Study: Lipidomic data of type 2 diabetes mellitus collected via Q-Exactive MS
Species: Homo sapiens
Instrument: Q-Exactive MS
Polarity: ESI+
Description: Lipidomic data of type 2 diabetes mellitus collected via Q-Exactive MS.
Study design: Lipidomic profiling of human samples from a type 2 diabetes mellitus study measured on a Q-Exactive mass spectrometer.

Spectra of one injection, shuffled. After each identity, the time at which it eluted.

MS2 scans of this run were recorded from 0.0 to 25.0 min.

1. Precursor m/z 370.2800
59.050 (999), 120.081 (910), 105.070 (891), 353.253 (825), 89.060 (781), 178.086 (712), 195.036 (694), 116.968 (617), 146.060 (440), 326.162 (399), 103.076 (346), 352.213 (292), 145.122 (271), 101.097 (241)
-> Composition C17H40NO7+; not identified further. Class: Organooxygen compounds. tR 1.92 min.
Fragment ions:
  59.050 C3H7O+
  89.060 C4H9O2+
  101.097 C6H13O+
  103.076 C5H11O2+
  105.070 C8H9+
  145.122 C8H17O2+

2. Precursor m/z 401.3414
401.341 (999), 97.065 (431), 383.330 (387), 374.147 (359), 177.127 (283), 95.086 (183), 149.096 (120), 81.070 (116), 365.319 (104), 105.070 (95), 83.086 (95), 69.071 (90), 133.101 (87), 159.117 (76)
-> Likely formula C27H44O2 ([M+H]+, ion C27H45O2+). Class: Steroids and steroid derivatives. tR 6.81 min.
Fragment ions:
  69.071 C5H9+
  81.070 C6H9+
  83.086 C6H11+
  95.086 C7H11+
  97.065 C6H9O+
  105.070 C8H9+
  133.101 C10H13+
  149.096 C10H13O+
  159.117 C12H15+
  177.127 C12H17O+
  401.341 C27H45O2+ (precursor)
Chance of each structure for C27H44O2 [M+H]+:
  7-alpha-hydroxy-4-cholesten-3-one, CC(C)CCCC(C)C1CCC2C3C(O)CC4=CC(=O)CCC4(C)C3CCC12C (0.24)
  CC(C)CCCC(C)C1CCC2C3CCC4=CC(=O)CC(O)C4(C)C3CCC12C (0.05)
  cholesta-5,7-dien-3beta,4beta-diol, CC(C)CCCC(C)C1CCC2C3=CC=C4C(O)C(O)CCC4(C)C3CCC21C (0.05)
  CC(C)CCCC(C)C1CCC2C3CCC4(O)C=CC(=O)CC4(C)C3CCC12C (0.04)
  not listed (0.62)

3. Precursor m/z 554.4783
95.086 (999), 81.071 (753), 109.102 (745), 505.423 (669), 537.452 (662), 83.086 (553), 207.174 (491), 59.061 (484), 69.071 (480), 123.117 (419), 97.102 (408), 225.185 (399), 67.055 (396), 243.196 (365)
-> Likely formula C33H60O5 ([M+NH4]+, ion C33H64NO5+). tR 9.99 min.
Fragment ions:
  67.055 C5H7+
  69.071 C5H9+
  81.071 C6H9+
  83.086 C6H11+
  95.086 C7H11+
  97.102 C7H13+
  109.102 C8H13+
  123.117 C9H15+
  207.174 C14H23O+
  225.185 C14H25O2+
  243.196 C14H27O3+
  537.452 C33H61O5+ (NH3 lost)

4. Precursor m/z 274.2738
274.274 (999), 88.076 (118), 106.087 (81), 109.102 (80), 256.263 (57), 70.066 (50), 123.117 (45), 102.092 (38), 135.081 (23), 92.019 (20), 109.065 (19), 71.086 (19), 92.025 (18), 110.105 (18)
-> Composition C16H36NO2+; not identified further. Class: Fatty Acyls. tR 2.82 min.
Fragment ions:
  71.086 C5H11+
  109.102 C8H13+
  123.117 C9H15+
  274.274 C16H36NO2+ (precursor)

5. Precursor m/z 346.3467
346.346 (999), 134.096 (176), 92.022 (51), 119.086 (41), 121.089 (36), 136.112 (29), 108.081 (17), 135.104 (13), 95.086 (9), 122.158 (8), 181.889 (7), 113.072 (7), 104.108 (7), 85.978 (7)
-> Composition C24H44N+; not identified further. tR 5.60 min.
Fragment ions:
  95.086 C7H11+
  108.081 C7H10N+
  119.086 C9H11+
  121.089 C8H11N+•
  134.096 C9H12N+
  136.112 C9H14N+
  346.346 C24H44N+ (precursor)

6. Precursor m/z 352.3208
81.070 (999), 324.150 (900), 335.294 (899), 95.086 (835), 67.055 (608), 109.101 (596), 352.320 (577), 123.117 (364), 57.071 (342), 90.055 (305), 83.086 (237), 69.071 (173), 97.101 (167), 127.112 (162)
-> Composition C22H42NO2+; not identified further. tR 4.51 min.
Fragment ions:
  57.071 C4H9+
  67.055 C5H7+
  69.071 C5H9+
  81.070 C6H9+
  83.086 C6H11+
  90.055 C3H8NO2+
  95.086 C7H11+
  97.101 C7H13+
  109.101 C8H13+
  123.117 C9H15+
  127.112 C8H15O+
  352.320 C22H42NO2+ (precursor)

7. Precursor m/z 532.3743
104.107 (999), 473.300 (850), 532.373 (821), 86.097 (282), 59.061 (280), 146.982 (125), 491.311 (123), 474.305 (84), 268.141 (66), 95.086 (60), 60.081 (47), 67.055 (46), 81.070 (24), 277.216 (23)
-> Likely formula C26H56NO6P ([M+Na]+, ion C26H56NNaO6P+). Class: Glycerophospholipids. tR 5.78 min.
Fragment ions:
  60.081 C3H10N+
  67.055 C5H7+
  86.097 C5H12N+
  95.086 C7H11+
  104.107 C5H14NO+
  146.982 C2H5NaO4P+
  473.300 C23H47NaO6P+ (C3H9N lost)
  532.373 C26H56NNaO6P+ (precursor)

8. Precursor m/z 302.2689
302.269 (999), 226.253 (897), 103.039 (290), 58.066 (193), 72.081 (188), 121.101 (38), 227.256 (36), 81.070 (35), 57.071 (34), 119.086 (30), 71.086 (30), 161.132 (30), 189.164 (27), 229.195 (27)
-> Likely formula C17H35NO3 ([M+H]+, ion C17H36NO3+). tR 2.53 min.
Fragment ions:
  58.066 C3H8N+
  72.081 C4H10N+
  103.039 C4H7O3+
  121.101 C9H13+
  226.253 C15H32N+ (C2H4O3 lost)
  302.269 C17H36NO3+ (precursor)

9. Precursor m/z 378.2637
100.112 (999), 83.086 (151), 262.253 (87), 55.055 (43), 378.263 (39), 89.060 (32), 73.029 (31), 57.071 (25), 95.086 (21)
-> Composition C22H36NO4+; not identified further. tR 2.99 min.
Fragment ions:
  55.055 C4H7+
  83.086 C6H11+
  100.112 C6H14N+
  262.253 C18H32N+
  378.263 C22H36NO4+ (precursor)

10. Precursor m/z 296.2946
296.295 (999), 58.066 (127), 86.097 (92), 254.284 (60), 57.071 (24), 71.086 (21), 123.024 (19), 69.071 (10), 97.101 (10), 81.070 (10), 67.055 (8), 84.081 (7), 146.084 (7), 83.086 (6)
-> Composition C19H38NO+; not identified further. tR 6.21 min.
Fragment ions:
  57.071 C4H9+
  58.066 C3H8N+
  67.055 C5H7+
  69.071 C5H9+
  71.086 C5H11+
  81.070 C6H9+
  83.086 C6H11+
  84.081 C5H10N+
  86.097 C5H12N+
  97.101 C7H13+
  296.295 C19H38NO+ (precursor)

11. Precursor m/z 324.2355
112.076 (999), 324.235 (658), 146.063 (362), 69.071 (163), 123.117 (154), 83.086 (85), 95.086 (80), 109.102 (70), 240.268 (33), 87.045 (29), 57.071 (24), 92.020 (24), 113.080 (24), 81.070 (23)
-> Best ion formula, uncertain: C19H34NOS+. tR 6.31 min.
Fragment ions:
  69.071 C5H9+
  83.086 C6H11+
  95.086 C7H11+
  109.102 C8H13+
  112.076 C6H10NO+
  123.117 C9H15+
  146.063 C6H12NOS+
  324.235 C19H34NOS+ (precursor)

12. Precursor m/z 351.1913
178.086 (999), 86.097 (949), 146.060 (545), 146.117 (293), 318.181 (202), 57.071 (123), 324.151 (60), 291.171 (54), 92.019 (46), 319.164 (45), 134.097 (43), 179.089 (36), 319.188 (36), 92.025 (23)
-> Likely formula C18H26N2O5 ([M+H]+, ion C18H27N2O5+). Class: Carboxylic acids and derivatives. tR 2.01 min.
Fragment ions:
  57.071 C4H9+
  86.097 C5H12N+
  134.097 C9H12N+
  146.060 C9H8NO+
  146.117 C7H16NO2+
  178.086 C10H12NO2+
  291.171 C16H23N2O3+ (C2H4O2 lost)

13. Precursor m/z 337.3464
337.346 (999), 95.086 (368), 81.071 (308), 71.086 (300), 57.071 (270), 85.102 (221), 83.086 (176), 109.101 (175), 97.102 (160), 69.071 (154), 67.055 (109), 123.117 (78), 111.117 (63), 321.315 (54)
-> Composition C23H45O+; not identified further. tR 9.38 min.
Fragment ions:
  57.071 C4H9+
  67.055 C5H7+
  69.071 C5H9+
  71.086 C5H11+
  81.071 C6H9+
  83.086 C6H11+
  85.102 C6H13+
  95.086 C7H11+
  97.102 C7H13+
  109.101 C8H13+
  111.117 C8H15+
  123.117 C9H15+
  321.315 C22H41O+ (CH4 lost)
  337.346 C23H45O+ (precursor)

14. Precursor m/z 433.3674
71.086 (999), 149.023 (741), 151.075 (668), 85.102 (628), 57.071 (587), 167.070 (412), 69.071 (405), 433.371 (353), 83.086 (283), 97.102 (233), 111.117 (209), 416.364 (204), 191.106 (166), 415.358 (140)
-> Composition C28H49O3+; not identified further. Class: Prenol lipids. tR 9.31 min.
Fragment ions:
  57.071 C4H9+
  69.071 C5H9+
  71.086 C5H11+
  83.086 C6H11+
  85.102 C6H13+
  97.102 C7H13+
  111.117 C8H15+
  151.075 C9H11O2+
  167.070 C9H11O3+
  191.106 C12H15O2+
  415.358 C28H47O2+ (H2O lost)
  433.371 C28H49O3+ (precursor)
Chance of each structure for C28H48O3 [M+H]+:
  beta-Tocopheryl quinone, CC1=CC(=O)C(C)=C(CCC(C)(O)CCCC(C)CCCC(C)CCCC(C)C)C1=O (0.12)
  CC1=C(C)C2(O)OC(C)(CCCC(C)CCCC(C)CCCC(C)C)CCC2=CC1=O (0.12)
  gamma-tocopherylquinone, CC1=C(C)C(=O)C(CCC(C)(O)CCCC(C)CCCC(C)CCCC(C)C)=CC1=O (0.06)
  not listed (0.70)

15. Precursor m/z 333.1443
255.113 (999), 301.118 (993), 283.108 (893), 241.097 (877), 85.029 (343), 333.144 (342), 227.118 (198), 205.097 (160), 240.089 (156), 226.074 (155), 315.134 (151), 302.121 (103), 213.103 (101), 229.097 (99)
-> Likely formula C17H20N2O5 ([M+H]+, ion C17H21N2O5+). tR 1.84 min.
Fragment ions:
  85.029 C4H5O2+
  205.097 C11H13N2O2+
  213.103 C13H13N2O+
  226.074 C13H10N2O2+•
  229.097 C13H13N2O2+
  255.113 C15H15N2O2+ (C2H6O3 lost)
  283.108 C16H15N2O3+ (CH6O2 lost)
  315.134 C17H19N2O4+ (H2O lost)
  333.144 C17H21N2O5+ (precursor)

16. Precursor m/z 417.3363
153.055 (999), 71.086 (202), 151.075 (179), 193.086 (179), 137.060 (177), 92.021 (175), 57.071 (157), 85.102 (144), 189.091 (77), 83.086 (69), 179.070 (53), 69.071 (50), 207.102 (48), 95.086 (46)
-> Composition C27H45O3+; not identified further. tR 9.48 min.
Fragment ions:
  57.071 C4H9+
  69.071 C5H9+
  71.086 C5H11+
  83.086 C6H11+
  85.102 C6H13+
  95.086 C7H11+
  137.060 C8H9O2+
  151.075 C9H11O2+
  153.055 C8H9O3+
  189.091 C12H13O2+
  193.086 C11H13O3+
  207.102 C12H15O3+

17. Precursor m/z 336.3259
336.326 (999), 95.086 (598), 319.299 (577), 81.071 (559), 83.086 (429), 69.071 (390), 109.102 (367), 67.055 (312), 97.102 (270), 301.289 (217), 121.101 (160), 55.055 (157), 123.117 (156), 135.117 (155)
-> Likely formula C22H41NO ([M+H]+, ion C22H42NO+). tR 6.30 min.
Fragment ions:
  55.055 C4H7+
  67.055 C5H7+
  69.071 C5H9+
  81.071 C6H9+
  83.086 C6H11+
  95.086 C7H11+
  97.102 C7H13+
  109.102 C8H13+
  121.101 C9H13+
  123.117 C9H15+
  135.117 C10H15+
  301.289 C22H37+ (H2O + NH3 lost)
  336.326 C22H42NO+ (precursor)

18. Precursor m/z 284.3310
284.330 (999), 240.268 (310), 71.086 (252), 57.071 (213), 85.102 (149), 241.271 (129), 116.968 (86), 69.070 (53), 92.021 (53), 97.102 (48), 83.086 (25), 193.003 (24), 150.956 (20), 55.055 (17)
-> Composition C19H42N+; not identified further. May be an in-source fragment. tR 5.58 min.
Fragment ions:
  55.055 C4H7+
  57.071 C4H9+
  69.070 C5H9+
  71.086 C5H11+
  83.086 C6H11+
  85.102 C6H13+
  97.102 C7H13+
  240.268 C16H34N+ (C3H8 lost)
  284.330 C19H42N+ (precursor)

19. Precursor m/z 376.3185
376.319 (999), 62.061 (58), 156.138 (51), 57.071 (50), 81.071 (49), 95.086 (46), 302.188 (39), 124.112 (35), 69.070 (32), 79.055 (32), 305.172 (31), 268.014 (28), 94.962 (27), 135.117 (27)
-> Composition C22H43NNaO2+; not identified further. Another ion of the same compound would help confirm this. tR 4.94 min.
Fragment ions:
  57.071 C4H9+
  62.061 C2H8NO+
  69.070 C5H9+
  79.055 C6H7+
  81.071 C6H9+
  95.086 C7H11+
  124.112 C8H14N+
  135.117 C10H15+
  156.138 C9H18NO+
  376.319 C22H43NNaO2+ (precursor)

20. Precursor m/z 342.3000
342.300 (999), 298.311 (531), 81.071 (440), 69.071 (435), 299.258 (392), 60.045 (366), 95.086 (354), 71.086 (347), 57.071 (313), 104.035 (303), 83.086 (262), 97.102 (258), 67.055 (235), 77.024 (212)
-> Composition C20H40NO3+; not identified further. tR 8.28 min.
Fragment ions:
  57.071 C4H9+
  60.045 C2H6NO+
  67.055 C5H7+
  69.071 C5H9+
  71.086 C5H11+
  77.024 C2H5O3+
  81.071 C6H9+
  83.086 C6H11+
  95.086 C7H11+
  97.102 C7H13+
  104.035 C3H6NO3+
  298.311 C19H40NO+ (CO2 lost)
  299.258 C18H35O3+ (C2H5N lost)
  342.300 C20H40NO3+ (precursor)

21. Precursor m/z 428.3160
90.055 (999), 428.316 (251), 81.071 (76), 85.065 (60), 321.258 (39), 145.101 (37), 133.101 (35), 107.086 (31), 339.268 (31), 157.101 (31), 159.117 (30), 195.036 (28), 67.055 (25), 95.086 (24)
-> Composition C27H42NO3+; not identified further. Class: Steroids and steroid derivatives. tR 5.80 min.
Fragment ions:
  81.071 C6H9+
  85.065 C5H9O+
  90.055 C3H8NO2+
  428.316 C27H42NO3+ (precursor)
Chance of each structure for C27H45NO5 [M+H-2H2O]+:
  Ala-HDCA, CC(NC(=O)CCC(C)C1CCC2C3CC(O)C4CC(O)CCC4(C)C3CCC12C)C(=O)O (in silico) (0.12)
  COC1CCC2(C)C(C1)CC(O)C1C2CCC2(C)C(C(C)CCC(=O)NCC(=O)O)CCC12 (0.10)
  COC1CC2CC(O)CCC2(C)C2CCC3(C)C(C(C)CCC(=O)NCC(=O)O)CCC3C12 (0.04)
  not listed (0.74)

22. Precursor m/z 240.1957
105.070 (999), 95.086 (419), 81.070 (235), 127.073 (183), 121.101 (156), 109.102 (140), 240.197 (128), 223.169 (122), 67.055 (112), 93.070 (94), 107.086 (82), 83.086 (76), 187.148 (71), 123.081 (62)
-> Composition C14H26NO2+; not identified further. tR 1.98 min.
Fragment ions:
  67.055 C5H7+
  81.070 C6H9+
  83.086 C6H11+
  93.070 C7H9+
  95.086 C7H11+
  105.070 C8H9+
  107.086 C8H11+
  109.102 C8H13+
  121.101 C9H13+
  123.081 C8H11O+
  187.148 C14H19+ (2 H2O + NH3 lost)
  223.169 C14H23O2+ (NH3 lost)
  240.197 C14H26NO2+ (precursor)

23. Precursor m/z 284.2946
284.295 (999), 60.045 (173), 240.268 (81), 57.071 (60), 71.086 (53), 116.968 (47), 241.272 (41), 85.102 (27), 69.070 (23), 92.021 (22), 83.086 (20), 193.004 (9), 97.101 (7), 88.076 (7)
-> Likely formula C18H37NO ([M+H]+, ion C18H38NO+). tR 6.22 min.
Fragment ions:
  57.071 C4H9+
  60.045 C2H6NO+
  69.070 C5H9+
  71.086 C5H11+
  83.086 C6H11+
  85.102 C6H13+
  97.101 C7H13+
  240.268 C16H34N+ (C2H4O lost)
  284.295 C18H38NO+ (precursor)
Chance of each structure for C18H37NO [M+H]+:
  N-hexadecylacetamide, CCCCCCCCCCCCCCCCNC(C)=O (0.14)
  not listed (0.86)

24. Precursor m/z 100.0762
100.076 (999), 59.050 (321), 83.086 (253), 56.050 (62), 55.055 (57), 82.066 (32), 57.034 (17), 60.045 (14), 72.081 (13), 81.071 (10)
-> Composition C5H10NO+; not identified further. tR 1.89 min.
Fragment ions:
  55.055 C4H7+ (CH3NO lost)
  56.050 C3H6N+ (C2H4O lost)
  57.034 C3H5O+ (C2H5N lost)
  59.050 C3H7O+ (C2H3N lost)
  60.045 C2H6NO+ (C3H4 lost)
  72.081 C4H10N+ (CO lost)
  82.066 C5H8N+ (H2O lost)
  100.076 C5H10NO+ (precursor)

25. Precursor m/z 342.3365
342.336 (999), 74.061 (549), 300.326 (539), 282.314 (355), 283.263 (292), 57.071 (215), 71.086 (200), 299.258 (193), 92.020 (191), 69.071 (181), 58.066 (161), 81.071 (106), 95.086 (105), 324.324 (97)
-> Composition C21H44NO2+; not identified further. tR 6.48 min.
Fragment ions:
  57.071 C4H9+
  58.066 C3H8N+
  69.071 C5H9+
  71.086 C5H11+
  74.061 C3H8NO+
  81.071 C6H9+
  95.086 C7H11+
  300.326 C19H42NO+ (C2H2O lost)
  342.336 C21H44NO2+ (precursor)

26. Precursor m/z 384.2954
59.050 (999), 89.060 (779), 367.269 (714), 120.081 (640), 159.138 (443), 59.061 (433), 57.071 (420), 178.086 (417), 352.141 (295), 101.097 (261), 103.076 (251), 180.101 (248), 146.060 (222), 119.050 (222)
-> Composition C18H42NO7+; not identified further. Class: Organooxygen compounds. tR 2.06 min.
Fragment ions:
  57.071 C4H9+
  59.050 C3H7O+
  89.060 C4H9O2+
  101.097 C6H13O+
  103.076 C5H11O2+
  119.050 C8H7O+
  159.138 C9H19O2+
  367.269 C18H39O7+ (NH3 lost)

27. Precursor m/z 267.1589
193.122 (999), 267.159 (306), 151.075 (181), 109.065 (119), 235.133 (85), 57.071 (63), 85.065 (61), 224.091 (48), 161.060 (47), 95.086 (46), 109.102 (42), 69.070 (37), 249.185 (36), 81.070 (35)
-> Likely formula C15H22O4 ([M+H]+, ion C15H23O4+). tR 2.52 min.
Fragment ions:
  57.071 C4H9+
  85.065 C5H9O+
  95.086 C7H11+
  109.065 C7H9O+
  109.102 C8H13+
  151.075 C9H11O2+
  193.122 C12H17O2+ (C3H6O2 lost)
  235.133 C14H19O3+ (CH4O lost)
  267.159 C15H23O4+ (precursor)

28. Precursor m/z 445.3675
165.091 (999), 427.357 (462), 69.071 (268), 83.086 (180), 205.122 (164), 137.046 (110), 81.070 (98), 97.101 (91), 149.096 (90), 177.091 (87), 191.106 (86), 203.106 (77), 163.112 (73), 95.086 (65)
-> Composition C29H49O3+; not identified further. Class: Prenol lipids. tR 4.70 min.
Fragment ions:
  69.071 C5H9+
  81.070 C6H9+
  83.086 C6H11+
  95.086 C7H11+
  97.101 C7H13+
  149.096 C10H13O+
  163.112 C11H15O+
  165.091 C10H13O2+
  177.091 C11H13O2+
  191.106 C12H15O2+
  205.122 C13H17O2+
  427.357 C29H47O2+ (H2O lost)

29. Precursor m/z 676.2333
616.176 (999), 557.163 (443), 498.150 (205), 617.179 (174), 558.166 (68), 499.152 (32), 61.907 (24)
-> Ion C30H33F3N7O8+; neutral C30H32F3N7O8, RDBE 17; structure open. tR 4.18 min.
Fragment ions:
  557.163 C22H24F3N6O8+
  616.176 C27H25F3N7O7+ (C3H8O lost)

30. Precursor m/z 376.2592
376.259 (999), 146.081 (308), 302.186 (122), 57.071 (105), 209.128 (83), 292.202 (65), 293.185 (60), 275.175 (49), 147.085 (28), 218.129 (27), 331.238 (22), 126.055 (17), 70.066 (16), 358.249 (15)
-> Likely formula C21H33N3O3 ([M+H]+, ion C21H34N3O3+). Class: Benzene and substituted derivatives. tR 2.33 min.
Fragment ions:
  57.071 C4H9+
  70.066 C4H8N+
  126.055 C6H8NO2+
  146.081 C6H12NO3+
  209.128 C11H17N2O2+
  218.129 C12H16N3O+
  275.175 C16H23N2O2+
  331.238 C20H31N2O2+ (CH3NO lost)
  376.259 C21H34N3O3+ (precursor)
Chance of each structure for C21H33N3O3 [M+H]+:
  CC(C)(C)C(=O)Nc1cc(NC(=O)C(C)(C)C)cc(NC(=O)C(C)(C)C)c1 (0.44)
  CC(C)(C)C(=O)Nc1cccc(NC(=O)C(C)(C)C)c1NC(=O)C(C)(C)C (0.07)
  N-[3,5-bis(2-methylbutanoylamino)phenyl]-2-methylbutanamide, CCC(C)C(=O)Nc1cc(NC(=O)C(C)CC)cc(NC(=O)C(C)CC)c1 (0.07)
  CC(C)(C)C(=O)Nc1ccc(NC(=O)C(C)(C)C)c(NC(=O)C(C)(C)C)c1 (0.05)
  CC(C)CC(=O)Nc1cc(NC(=O)C(C)(C)C)cc(NC(=O)C(C)(C)C)c1 (0.04)
  not listed (0.33)

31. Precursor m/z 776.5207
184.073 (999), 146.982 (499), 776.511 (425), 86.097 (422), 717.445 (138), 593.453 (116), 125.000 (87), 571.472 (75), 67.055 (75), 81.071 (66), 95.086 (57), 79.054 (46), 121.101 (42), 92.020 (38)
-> Composition C42H76NNaO8P+; not identified further. Class: Glycerophospholipids. tR 10.13 min.
Fragment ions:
  67.055 C5H7+
  79.054 C6H7+
  81.071 C6H9+
  86.097 C5H12N+
  95.086 C7H11+
  121.101 C9H13+
  146.982 C2H5NaO4P+
  571.472 C35H64NaO4+
